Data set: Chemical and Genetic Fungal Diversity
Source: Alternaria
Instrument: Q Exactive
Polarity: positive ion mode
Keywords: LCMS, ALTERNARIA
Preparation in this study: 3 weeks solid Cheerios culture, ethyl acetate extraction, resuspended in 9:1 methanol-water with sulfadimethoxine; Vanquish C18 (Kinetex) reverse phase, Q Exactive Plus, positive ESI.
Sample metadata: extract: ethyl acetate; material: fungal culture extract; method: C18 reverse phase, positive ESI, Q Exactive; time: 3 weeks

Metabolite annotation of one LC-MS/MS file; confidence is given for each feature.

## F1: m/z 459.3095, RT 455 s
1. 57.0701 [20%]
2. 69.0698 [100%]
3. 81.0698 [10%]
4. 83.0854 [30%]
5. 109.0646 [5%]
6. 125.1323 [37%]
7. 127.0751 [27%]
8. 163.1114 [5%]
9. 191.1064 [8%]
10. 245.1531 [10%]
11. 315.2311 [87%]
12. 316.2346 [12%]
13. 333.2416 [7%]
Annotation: Composition C28H43O5+; not identified further. Class: Prenol lipids. (p = 0.98).
Annotated peaks: 57.0701 C4H9+ | 69.0698 C5H9+ | 81.0698 C6H9+ | 83.0854 C6H11+ | 109.0646 C7H9O+ | 125.1323 C9H17+ | 127.0751 C7H11O2+ | 163.1114 C11H15O+ | 191.1064 C12H15O2+ | 245.1531 C16H21O2+ | 315.2311 C21H31O2+ | 333.2416 C21H33O3+

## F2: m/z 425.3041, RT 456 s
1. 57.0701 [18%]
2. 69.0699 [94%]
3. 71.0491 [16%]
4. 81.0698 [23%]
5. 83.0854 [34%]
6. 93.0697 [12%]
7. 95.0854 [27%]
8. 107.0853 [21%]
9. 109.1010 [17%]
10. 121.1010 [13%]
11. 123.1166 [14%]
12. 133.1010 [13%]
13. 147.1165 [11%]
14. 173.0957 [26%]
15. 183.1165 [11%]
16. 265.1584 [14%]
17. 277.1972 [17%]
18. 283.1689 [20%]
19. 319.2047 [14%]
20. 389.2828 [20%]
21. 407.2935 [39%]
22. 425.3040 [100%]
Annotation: Composition C28H41O3+; not identified further. Class: Steroids and steroid derivatives. (p = 1.00).
Annotated peaks: 57.0701 C4H9+ | 69.0699 C5H9+ | 71.0491 C4H7O+ | 81.0698 C6H9+ | 83.0854 C6H11+ | 93.0697 C7H9+ | 95.0854 C7H11+ | 107.0853 C8H11+ | 109.1010 C8H13+ | 121.1010 C9H13+ | 123.1166 C9H15+ | 133.1010 C10H13+ | 147.1165 C11H15+ | 173.0957 C12H13O+ | 183.1165 C14H15+ | 265.1584 C19H21O+ | 283.1689 C19H23O2+ | 389.2828 C28H37O+ | 407.2935 C28H39O2+ | 425.3040 C28H41O3+ precursor

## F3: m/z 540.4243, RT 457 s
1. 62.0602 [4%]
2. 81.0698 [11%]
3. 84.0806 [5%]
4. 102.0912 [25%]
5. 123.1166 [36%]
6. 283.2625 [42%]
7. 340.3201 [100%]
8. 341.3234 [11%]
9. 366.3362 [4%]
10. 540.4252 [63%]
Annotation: Ion C31H58NO6+, likely [M+H]+ of C31H57NO6; structure open. Class: Fatty Acyls. (p = 0.95).
Annotated peaks: 62.0602 C2H8NO+ | 81.0698 C6H9+ | 84.0806 C5H10N+ | 102.0912 C5H12NO+ | 123.1166 C9H15+ | 283.2625 C18H35O2+ | 340.3201 C21H42NO2+ | 366.3362 C23H44NO2+ | 540.4252 C31H58NO6+ precursor
Structure candidates for C31H57NO6 [M+H]+, most likely first: CCCCCCCCCCCCCCCC(=O)OCCN1C(C)(C)CC(OC(=O)CCC(=O)O)CC1(C)C (in silico): 23% | not listed: 77%

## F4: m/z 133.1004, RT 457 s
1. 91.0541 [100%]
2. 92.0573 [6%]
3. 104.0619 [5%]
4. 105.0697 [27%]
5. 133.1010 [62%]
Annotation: Composition C10H13+; not identified further. Possibly formed in the source. (p = 0.92).
Annotated peaks: 91.0541 C7H7+ | 105.0697 C8H9+ | 133.1010 C10H13+ precursor

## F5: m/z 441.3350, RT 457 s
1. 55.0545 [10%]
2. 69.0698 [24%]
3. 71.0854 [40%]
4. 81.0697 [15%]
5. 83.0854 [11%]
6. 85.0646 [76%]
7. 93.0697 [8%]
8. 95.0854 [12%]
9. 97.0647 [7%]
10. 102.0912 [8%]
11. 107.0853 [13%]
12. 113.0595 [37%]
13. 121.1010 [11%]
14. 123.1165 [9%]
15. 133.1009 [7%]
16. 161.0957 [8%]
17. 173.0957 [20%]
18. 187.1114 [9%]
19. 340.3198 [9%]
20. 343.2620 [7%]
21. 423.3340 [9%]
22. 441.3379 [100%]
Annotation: Composition C29H45O3+; not identified further. (p = 1.00).
Annotated peaks: 55.0545 C4H7+ | 69.0698 C5H9+ | 71.0854 C5H11+ | 81.0697 C6H9+ | 83.0854 C6H11+ | 85.0646 C5H9O+ | 93.0697 C7H9+ | 95.0854 C7H11+ | 97.0647 C6H9O+ | 107.0853 C8H11+ | 113.0595 C6H9O2+ | 121.1010 C9H13+ | 123.1165 C9H15+ | 133.1009 C10H13+ | 161.0957 C11H13O+ | 173.0957 C12H13O+ | 187.1114 C13H15O+ | 343.2620 C23H35O2+ | 441.3379 C29H45O3+ precursor

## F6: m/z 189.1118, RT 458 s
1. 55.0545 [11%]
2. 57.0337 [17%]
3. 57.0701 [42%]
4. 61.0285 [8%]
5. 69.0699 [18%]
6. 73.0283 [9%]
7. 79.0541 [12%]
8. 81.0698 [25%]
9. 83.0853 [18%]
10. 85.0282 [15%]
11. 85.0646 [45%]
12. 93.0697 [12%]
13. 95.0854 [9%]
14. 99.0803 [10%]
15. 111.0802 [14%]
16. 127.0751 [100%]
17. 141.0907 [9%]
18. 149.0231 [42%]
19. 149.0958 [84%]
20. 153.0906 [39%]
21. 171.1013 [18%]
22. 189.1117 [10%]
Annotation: Composition C9H17O4+; not identified further. Possibly formed in the source. (p = 0.99).
Annotated peaks: 55.0545 C4H7+ | 57.0337 C3H5O+ | 57.0701 C4H9+ | 61.0285 C2H5O2+ | 69.0699 C5H9+ | 73.0283 C3H5O2+ | 79.0541 C6H7+ | 81.0698 C6H9+ | 83.0853 C6H11+ | 85.0282 C4H5O2+ | 85.0646 C5H9O+ | 93.0697 C7H9+ | 95.0854 C7H11+ | 99.0803 C6H11O+ | 111.0802 C7H11O+ | 127.0751 C7H11O2+ | 141.0907 C8H13O2+ | 153.0906 C9H13O2+ | 171.1013 C9H15O3+ | 189.1117 C9H17O4+ precursor

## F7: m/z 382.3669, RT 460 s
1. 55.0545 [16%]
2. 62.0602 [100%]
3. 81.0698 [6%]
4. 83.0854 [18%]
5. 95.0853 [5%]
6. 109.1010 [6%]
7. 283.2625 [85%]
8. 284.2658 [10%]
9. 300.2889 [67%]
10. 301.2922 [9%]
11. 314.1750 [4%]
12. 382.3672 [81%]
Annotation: [M+H]+ of NAE 22:1, C24H47NO2 (rule-based lipid annotation). Double-bond position and branching are not determined.
Annotated peaks: 55.0545 C4H7+ | 62.0602 C2H8NO+ | 81.0698 C6H9+ | 83.0854 C6H11+ | 95.0853 C7H11+ | 109.1010 C8H13+ | 283.2625 C18H35O2+ | 300.2889 C18H38NO2+ | 382.3672 C24H48NO2+ precursor

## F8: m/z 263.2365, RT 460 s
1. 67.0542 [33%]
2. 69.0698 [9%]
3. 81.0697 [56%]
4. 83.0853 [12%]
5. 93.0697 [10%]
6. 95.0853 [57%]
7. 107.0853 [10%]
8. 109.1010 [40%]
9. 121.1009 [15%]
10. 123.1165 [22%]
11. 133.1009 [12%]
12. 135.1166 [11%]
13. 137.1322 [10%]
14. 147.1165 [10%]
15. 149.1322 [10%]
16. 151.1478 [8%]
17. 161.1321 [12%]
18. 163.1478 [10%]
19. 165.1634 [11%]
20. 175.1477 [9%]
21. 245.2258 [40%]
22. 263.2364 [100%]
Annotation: Composition C18H31O+; not identified further. (p = 1.00).
Annotated peaks: 67.0542 C5H7+ | 69.0698 C5H9+ | 81.0697 C6H9+ | 83.0853 C6H11+ | 93.0697 C7H9+ | 95.0853 C7H11+ | 107.0853 C8H11+ | 109.1010 C8H13+ | 121.1009 C9H13+ | 123.1165 C9H15+ | 133.1009 C10H13+ | 135.1166 C10H15+ | 137.1322 C10H17+ | 147.1165 C11H15+ | 149.1322 C11H17+ | 151.1478 C11H19+ | 161.1321 C12H17+ | 163.1478 C12H19+ | 165.1634 C12H21+ | 175.1477 C13H19+ | 245.2258 C18H29+ | 263.2364 C18H31O+ precursor

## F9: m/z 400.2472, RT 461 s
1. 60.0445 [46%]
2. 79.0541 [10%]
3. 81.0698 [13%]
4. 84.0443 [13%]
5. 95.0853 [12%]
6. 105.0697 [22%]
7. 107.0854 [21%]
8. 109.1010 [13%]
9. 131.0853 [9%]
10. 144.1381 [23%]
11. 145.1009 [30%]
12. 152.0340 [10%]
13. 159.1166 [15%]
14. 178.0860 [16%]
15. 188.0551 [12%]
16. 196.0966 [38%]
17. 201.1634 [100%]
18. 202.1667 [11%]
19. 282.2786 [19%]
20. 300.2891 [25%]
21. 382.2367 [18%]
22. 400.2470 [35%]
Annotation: Tentative: Altersetin (C24H33NO4, [M+H]+), CC=CC=CC1C=CC2CC(C)CCC2C1(C)C(O)=C1C(=O)C(C(C)O)N=C1O, or a close isomer. The spectrum does not separate it from CC=CC=CC1C=CC2CC(C)CCC2C1(C)C(=O)c1c(O)[nH]c(C(C)O)c1O.
Annotated peaks: 79.0541 C6H7+ | 81.0698 C6H9+ | 84.0443 C4H6NO+ | 95.0853 C7H11+ | 105.0697 C8H9+ | 107.0854 C8H11+ | 109.1010 C8H13+ | 131.0853 C10H11+ | 145.1009 C11H13+ | 152.0340 C7H6NO3+ | 159.1166 C12H15+ | 178.0860 C10H12NO2+ | 196.0966 C10H14NO3+ | 201.1634 C15H21+ | 382.2367 C24H32NO3+ | 400.2470 C24H34NO4+ precursor

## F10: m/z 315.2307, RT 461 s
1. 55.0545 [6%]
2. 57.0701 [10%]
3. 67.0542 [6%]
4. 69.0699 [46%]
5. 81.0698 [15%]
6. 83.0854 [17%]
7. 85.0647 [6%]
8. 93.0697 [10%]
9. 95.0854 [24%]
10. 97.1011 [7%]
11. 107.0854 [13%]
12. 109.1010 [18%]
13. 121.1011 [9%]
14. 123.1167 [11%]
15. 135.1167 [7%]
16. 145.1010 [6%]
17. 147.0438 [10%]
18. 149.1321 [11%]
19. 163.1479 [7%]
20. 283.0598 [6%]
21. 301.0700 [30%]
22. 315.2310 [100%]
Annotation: Composition C21H31O2+; not identified further. (p = 1.00).
Annotated peaks: 55.0545 C4H7+ | 57.0701 C4H9+ | 67.0542 C5H7+ | 69.0699 C5H9+ | 81.0698 C6H9+ | 83.0854 C6H11+ | 85.0647 C5H9O+ | 93.0697 C7H9+ | 95.0854 C7H11+ | 97.1011 C7H13+ | 107.0854 C8H11+ | 109.1010 C8H13+ | 121.1011 C9H13+ | 123.1167 C9H15+ | 135.1167 C10H15+ | 145.1010 C11H13+ | 147.0438 C9H7O2+ | 149.1321 C11H17+ | 163.1479 C12H19+ | 315.2310 C21H31O2+ precursor

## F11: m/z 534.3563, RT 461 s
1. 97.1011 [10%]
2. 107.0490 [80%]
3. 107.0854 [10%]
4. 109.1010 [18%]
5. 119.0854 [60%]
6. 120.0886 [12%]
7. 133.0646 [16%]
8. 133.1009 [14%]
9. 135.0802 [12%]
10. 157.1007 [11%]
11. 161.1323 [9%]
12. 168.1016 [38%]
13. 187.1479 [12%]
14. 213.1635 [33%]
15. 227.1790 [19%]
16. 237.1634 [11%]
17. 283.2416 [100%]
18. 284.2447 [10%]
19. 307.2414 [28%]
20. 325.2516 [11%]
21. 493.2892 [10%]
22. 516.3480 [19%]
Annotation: The ion is best explained as C34H48NO4+.
Annotated peaks: 97.1011 C7H13+ | 107.0490 C7H7O+ | 107.0854 C8H11+ | 109.1010 C8H13+ | 119.0854 C9H11+ | 133.0646 C9H9O+ | 133.1009 C10H13+ | 135.0802 C9H11O+ | 157.1007 C12H13+ | 161.1323 C12H17+ | 168.1016 C9H14NO2+ | 187.1479 C14H19+ | 213.1635 C16H21+ | 227.1790 C17H23+ | 237.1634 C18H21+ | 283.2416 C21H31+ | 307.2414 C23H31+ | 325.2516 C23H33O+ | 516.3480 C34H46NO3+

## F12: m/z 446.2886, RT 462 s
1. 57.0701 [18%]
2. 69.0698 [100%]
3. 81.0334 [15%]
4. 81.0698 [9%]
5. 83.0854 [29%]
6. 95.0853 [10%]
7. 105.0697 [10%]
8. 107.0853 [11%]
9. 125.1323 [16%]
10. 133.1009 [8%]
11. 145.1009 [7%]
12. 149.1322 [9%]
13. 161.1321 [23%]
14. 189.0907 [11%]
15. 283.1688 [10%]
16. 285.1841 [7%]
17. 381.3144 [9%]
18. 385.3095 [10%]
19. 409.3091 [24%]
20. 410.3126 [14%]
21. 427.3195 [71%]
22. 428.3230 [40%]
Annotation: Composition C26H40NO5+; not identified further. (p = 0.97).
Annotated peaks: 57.0701 C4H9+ | 69.0698 C5H9+ | 81.0334 C5H5O+ | 81.0698 C6H9+ | 83.0854 C6H11+ | 95.0853 C7H11+ | 105.0697 C8H9+ | 107.0853 C8H11+ | 125.1323 C9H17+ | 133.1009 C10H13+ | 145.1009 C11H13+ | 149.1322 C11H17+ | 161.1321 C12H17+ | 189.0907 C12H13O2+ | 283.1688 C19H23O2+ | 285.1841 C19H25O2+

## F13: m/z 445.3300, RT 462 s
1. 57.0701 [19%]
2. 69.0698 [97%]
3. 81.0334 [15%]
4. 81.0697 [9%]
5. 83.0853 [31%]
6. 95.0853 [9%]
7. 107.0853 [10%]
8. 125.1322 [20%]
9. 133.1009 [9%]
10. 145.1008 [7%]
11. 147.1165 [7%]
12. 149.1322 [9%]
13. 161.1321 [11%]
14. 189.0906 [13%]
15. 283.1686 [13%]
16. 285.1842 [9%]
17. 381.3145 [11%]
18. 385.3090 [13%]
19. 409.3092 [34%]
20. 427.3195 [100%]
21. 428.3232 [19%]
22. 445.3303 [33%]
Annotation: Composition C28H45O4+; not identified further. (p = 1.00).
Annotated peaks: 57.0701 C4H9+ | 69.0698 C5H9+ | 81.0334 C5H5O+ | 81.0697 C6H9+ | 83.0853 C6H11+ | 95.0853 C7H11+ | 107.0853 C8H11+ | 125.1322 C9H17+ | 133.1009 C10H13+ | 145.1008 C11H13+ | 147.1165 C11H15+ | 149.1322 C11H17+ | 161.1321 C12H17+ | 189.0906 C12H13O2+ | 285.1842 C19H25O2+ | 381.3145 C27H41O+ | 385.3090 C26H41O2+ | 409.3092 C28H41O2+ | 427.3195 C28H43O3+ | 445.3303 C28H45O4+ precursor

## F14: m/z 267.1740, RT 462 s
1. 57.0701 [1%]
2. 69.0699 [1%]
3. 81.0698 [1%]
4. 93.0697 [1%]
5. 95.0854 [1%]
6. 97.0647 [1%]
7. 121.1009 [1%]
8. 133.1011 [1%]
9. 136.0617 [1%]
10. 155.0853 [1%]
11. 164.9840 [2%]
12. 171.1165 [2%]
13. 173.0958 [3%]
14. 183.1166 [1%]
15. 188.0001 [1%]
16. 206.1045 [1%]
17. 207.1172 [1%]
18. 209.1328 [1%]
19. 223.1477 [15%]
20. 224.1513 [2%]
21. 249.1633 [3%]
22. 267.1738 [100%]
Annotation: Composition C19H23O+; not identified further. (p = 0.99).
Annotated peaks: 57.0701 C4H9+ | 69.0699 C5H9+ | 81.0698 C6H9+ | 93.0697 C7H9+ | 95.0854 C7H11+ | 97.0647 C6H9O+ | 121.1009 C9H13+ | 133.1011 C10H13+ | 155.0853 C12H11+ | 171.1165 C13H15+ | 173.0958 C12H13O+ | 183.1166 C14H15+ | 207.1172 C16H15+ | 209.1328 C16H17+ | 223.1477 C17H19+ | 249.1633 C19H21+ | 267.1738 C19H23O+ precursor

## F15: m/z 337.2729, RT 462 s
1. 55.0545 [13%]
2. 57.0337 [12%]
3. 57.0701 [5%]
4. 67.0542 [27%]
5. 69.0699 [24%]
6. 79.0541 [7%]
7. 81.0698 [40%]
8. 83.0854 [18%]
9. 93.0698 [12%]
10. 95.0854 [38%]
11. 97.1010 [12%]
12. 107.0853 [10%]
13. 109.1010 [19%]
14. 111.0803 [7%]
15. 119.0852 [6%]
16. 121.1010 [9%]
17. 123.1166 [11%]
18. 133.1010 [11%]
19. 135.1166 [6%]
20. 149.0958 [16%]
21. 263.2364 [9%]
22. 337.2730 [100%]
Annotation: Composition C21H37O3+; not identified further. (p = 1.00).
Annotated peaks: 55.0545 C4H7+ | 57.0337 C3H5O+ | 57.0701 C4H9+ | 67.0542 C5H7+ | 69.0699 C5H9+ | 79.0541 C6H7+ | 81.0698 C6H9+ | 83.0854 C6H11+ | 93.0698 C7H9+ | 95.0854 C7H11+ | 97.1010 C7H13+ | 107.0853 C8H11+ | 109.1010 C8H13+ | 111.0803 C7H11O+ | 119.0852 C9H11+ | 121.1010 C9H13+ | 123.1166 C9H15+ | 133.1010 C10H13+ | 135.1166 C10H15+ | 149.0958 C10H13O+ | 263.2364 C18H31O+ | 337.2730 C21H37O3+ precursor

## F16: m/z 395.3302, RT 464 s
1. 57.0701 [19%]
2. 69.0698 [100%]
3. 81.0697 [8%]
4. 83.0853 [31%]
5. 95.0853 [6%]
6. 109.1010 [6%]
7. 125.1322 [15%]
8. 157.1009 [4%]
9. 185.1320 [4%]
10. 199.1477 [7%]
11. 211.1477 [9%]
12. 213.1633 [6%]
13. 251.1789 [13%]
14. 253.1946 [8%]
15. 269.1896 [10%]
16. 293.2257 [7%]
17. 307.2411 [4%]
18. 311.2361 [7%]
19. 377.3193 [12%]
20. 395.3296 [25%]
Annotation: Composition C28H43O+; not identified further. (p = 1.00).
Annotated peaks: 57.0701 C4H9+ | 69.0698 C5H9+ | 81.0697 C6H9+ | 83.0853 C6H11+ | 95.0853 C7H11+ | 109.1010 C8H13+ | 125.1322 C9H17+ | 157.1009 C12H13+ | 185.1320 C14H17+ | 199.1477 C15H19+ | 211.1477 C16H19+ | 213.1633 C16H21+ | 251.1789 C19H23+ | 253.1946 C19H25+ | 269.1896 C19H25O+ | 293.2257 C22H29+ | 307.2411 C23H31+ | 311.2361 C22H31O+ | 377.3193 C28H41+ | 395.3296 C28H43O+ precursor

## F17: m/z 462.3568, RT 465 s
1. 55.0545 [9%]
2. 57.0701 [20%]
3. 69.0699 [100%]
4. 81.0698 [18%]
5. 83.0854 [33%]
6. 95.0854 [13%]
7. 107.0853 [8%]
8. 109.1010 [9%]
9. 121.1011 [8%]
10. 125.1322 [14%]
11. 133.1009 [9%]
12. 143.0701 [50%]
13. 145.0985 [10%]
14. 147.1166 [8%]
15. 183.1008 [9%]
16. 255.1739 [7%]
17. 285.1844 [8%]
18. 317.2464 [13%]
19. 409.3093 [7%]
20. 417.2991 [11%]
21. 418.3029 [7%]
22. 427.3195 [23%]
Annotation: Composition C28H48NO4+; not identified further. (p = 1.00).
Annotated peaks: 55.0545 C4H7+ | 57.0701 C4H9+ | 69.0699 C5H9+ | 81.0698 C6H9+ | 83.0854 C6H11+ | 95.0854 C7H11+ | 107.0853 C8H11+ | 109.1010 C8H13+ | 121.1011 C9H13+ | 125.1322 C9H17+ | 133.1009 C10H13+ | 143.0701 C7H11O3+ | 147.1166 C11H15+ | 183.1008 C10H15O3+ | 317.2464 C21H33O2+ | 409.3093 C28H41O2+ | 417.2991 C26H41O4+ | 427.3195 C28H43O3+

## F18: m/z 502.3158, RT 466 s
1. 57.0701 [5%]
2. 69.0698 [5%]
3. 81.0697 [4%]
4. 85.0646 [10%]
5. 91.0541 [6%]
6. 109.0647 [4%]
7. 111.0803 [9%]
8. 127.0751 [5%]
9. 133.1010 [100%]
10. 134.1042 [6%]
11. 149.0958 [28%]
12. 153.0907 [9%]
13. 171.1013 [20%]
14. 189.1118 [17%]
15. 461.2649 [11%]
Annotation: Level 3: C29H40O6 | [M+NH4]+ | CCCc1ccc(C2OC(C(O)CO)C3OC(c4ccc(CCC)cc4)OC(CCC)C3O2)cc1 or isomer. Belongs to Benzenoids / Benzene and substituted derivatives.
Annotated peaks: 85.0646 C5H9O+ | 91.0541 C7H7+ | 109.0647 C7H9O+ | 133.1010 C10H13+ | 149.0958 C10H13O+ | 153.0907 C9H13O2+ | 171.1013 C9H15O3+ | 189.1118 C9H17O4+

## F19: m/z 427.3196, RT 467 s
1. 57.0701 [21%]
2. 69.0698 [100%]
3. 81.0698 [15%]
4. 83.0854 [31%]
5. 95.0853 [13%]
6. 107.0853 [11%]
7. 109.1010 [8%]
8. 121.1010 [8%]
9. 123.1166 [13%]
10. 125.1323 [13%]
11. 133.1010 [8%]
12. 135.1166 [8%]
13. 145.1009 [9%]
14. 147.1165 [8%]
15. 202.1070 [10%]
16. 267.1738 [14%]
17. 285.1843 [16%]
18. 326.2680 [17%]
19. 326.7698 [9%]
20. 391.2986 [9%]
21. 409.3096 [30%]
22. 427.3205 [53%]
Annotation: Composition C28H43O3+; not identified further. Class: Steroids and steroid derivatives. (p = 1.00).
Annotated peaks: 57.0701 C4H9+ | 69.0698 C5H9+ | 81.0698 C6H9+ | 83.0854 C6H11+ | 95.0853 C7H11+ | 107.0853 C8H11+ | 109.1010 C8H13+ | 121.1010 C9H13+ | 123.1166 C9H15+ | 125.1323 C9H17+ | 133.1010 C10H13+ | 135.1166 C10H15+ | 145.1009 C11H13+ | 147.1165 C11H15+ | 267.1738 C19H23O+ | 285.1843 C19H25O2+ | 391.2986 C28H39O+ | 409.3096 C28H41O2+ | 427.3205 C28H43O3+ precursor

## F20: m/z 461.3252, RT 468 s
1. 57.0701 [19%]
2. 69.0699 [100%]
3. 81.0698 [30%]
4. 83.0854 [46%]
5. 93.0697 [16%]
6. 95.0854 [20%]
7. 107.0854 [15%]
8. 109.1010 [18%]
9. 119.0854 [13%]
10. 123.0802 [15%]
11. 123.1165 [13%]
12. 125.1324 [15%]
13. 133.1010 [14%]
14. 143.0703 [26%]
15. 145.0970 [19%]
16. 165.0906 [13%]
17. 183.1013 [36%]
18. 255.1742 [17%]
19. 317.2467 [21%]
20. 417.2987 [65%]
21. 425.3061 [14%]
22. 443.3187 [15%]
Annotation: Composition C28H45O5+; not identified further. (p = 0.98).
Annotated peaks: 57.0701 C4H9+ | 69.0699 C5H9+ | 81.0698 C6H9+ | 83.0854 C6H11+ | 93.0697 C7H9+ | 95.0854 C7H11+ | 107.0854 C8H11+ | 109.1010 C8H13+ | 119.0854 C9H11+ | 123.0802 C8H11O+ | 123.1165 C9H15+ | 125.1324 C9H17+ | 133.1010 C10H13+ | 143.0703 C7H11O3+ | 165.0906 C10H13O2+ | 183.1013 C10H15O3+ | 255.1742 C18H23O+ | 317.2467 C21H33O2+ | 417.2987 C26H41O4+

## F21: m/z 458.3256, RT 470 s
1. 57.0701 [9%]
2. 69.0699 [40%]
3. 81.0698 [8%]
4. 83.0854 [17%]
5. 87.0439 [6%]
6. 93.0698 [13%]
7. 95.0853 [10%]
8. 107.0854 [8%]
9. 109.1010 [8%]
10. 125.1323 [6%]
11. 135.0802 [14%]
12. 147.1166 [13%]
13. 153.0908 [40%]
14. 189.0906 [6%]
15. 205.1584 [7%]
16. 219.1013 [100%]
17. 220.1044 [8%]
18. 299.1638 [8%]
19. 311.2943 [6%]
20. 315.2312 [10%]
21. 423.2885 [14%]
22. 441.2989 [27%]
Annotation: Composition C28H44NO4+; not identified further. (p = 0.99).
Annotated peaks: 57.0701 C4H9+ | 69.0699 C5H9+ | 81.0698 C6H9+ | 83.0854 C6H11+ | 87.0439 C4H7O2+ | 93.0698 C7H9+ | 95.0853 C7H11+ | 107.0854 C8H11+ | 109.1010 C8H13+ | 125.1323 C9H17+ | 135.0802 C9H11O+ | 147.1166 C11H15+ | 153.0908 C9H13O2+ | 189.0906 C12H13O2+ | 205.1584 C14H21O+ | 219.1013 C13H15O3+ | 299.1638 C19H23O3+ | 311.2943 C20H39O2+ | 315.2312 C21H31O2+ | 423.2885 C28H39O3+ | 441.2989 C28H41O4+

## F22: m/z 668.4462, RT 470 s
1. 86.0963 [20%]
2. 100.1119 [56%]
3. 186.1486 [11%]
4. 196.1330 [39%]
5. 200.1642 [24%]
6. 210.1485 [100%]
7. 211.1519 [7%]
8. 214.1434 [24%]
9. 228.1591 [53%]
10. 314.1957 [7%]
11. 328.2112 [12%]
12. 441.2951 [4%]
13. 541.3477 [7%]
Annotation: Composition C35H62N3O9+; not identified further. (p = 1.00).
Annotated peaks: 86.0963 C5H12N+ | 100.1119 C6H14N+ | 186.1486 C10H20NO2+ | 196.1330 C11H18NO2+ | 200.1642 C11H22NO2+ | 210.1485 C12H20NO2+ | 214.1434 C11H20NO3+ | 228.1591 C12H22NO3+ | 314.1957 C16H28NO5+ | 328.2112 C17H30NO5+ | 441.2951 C23H41N2O6+ | 541.3477 C28H49N2O8+

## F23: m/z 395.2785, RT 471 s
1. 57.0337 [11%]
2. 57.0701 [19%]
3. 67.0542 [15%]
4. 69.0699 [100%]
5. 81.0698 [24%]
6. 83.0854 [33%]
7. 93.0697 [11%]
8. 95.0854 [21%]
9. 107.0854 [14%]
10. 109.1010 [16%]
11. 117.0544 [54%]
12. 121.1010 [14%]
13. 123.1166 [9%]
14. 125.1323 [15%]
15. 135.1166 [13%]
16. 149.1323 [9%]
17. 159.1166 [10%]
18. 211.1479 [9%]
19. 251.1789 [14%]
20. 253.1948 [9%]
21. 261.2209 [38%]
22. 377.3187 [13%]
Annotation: Composition C23H39O5+; not identified further. Class: Glycerolipids. (p = 0.98).
Annotated peaks: 57.0337 C3H5O+ | 57.0701 C4H9+ | 67.0542 C5H7+ | 69.0699 C5H9+ | 81.0698 C6H9+ | 83.0854 C6H11+ | 93.0697 C7H9+ | 95.0854 C7H11+ | 107.0854 C8H11+ | 109.1010 C8H13+ | 117.0544 C5H9O3+ | 121.1010 C9H13+ | 123.1166 C9H15+ | 125.1323 C9H17+ | 135.1166 C10H15+ | 149.1323 C11H17+ | 159.1166 C12H15+ | 211.1479 C16H19+ | 261.2209 C18H29O+

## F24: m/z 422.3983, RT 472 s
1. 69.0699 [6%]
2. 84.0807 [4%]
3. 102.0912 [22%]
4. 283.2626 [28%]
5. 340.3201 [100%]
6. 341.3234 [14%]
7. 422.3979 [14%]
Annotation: Composition C27H52NO2+; not identified further. (p = 0.96).
Annotated peaks: 69.0699 C5H9+ | 84.0807 C5H10N+ | 102.0912 C5H12NO+ | 283.2626 C18H35O2+ | 340.3201 C21H42NO2+ | 422.3979 C27H52NO2+ precursor

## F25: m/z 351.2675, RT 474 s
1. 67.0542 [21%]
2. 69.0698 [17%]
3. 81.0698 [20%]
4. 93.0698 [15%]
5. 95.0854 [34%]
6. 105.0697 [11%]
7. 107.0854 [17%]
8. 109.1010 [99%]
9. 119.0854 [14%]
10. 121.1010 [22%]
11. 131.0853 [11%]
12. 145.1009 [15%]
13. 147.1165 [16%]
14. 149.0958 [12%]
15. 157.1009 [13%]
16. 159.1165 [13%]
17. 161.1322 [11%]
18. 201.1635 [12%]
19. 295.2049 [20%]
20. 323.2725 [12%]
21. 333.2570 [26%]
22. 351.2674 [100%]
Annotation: Composition C25H35O+; not identified further. Class: Prenol lipids. (p = 1.00).
Annotated peaks: 67.0542 C5H7+ | 69.0698 C5H9+ | 81.0698 C6H9+ | 93.0698 C7H9+ | 95.0854 C7H11+ | 105.0697 C8H9+ | 107.0854 C8H11+ | 109.1010 C8H13+ | 119.0854 C9H11+ | 121.1010 C9H13+ | 131.0853 C10H11+ | 145.1009 C11H13+ | 147.1165 C11H15+ | 149.0958 C10H13O+ | 157.1009 C12H13+ | 159.1165 C12H15+ | 161.1322 C12H17+ | 201.1635 C15H21+ | 295.2049 C21H27O+ | 323.2725 C24H35+ | 333.2570 C25H33+ | 351.2674 C25H35O+ precursor
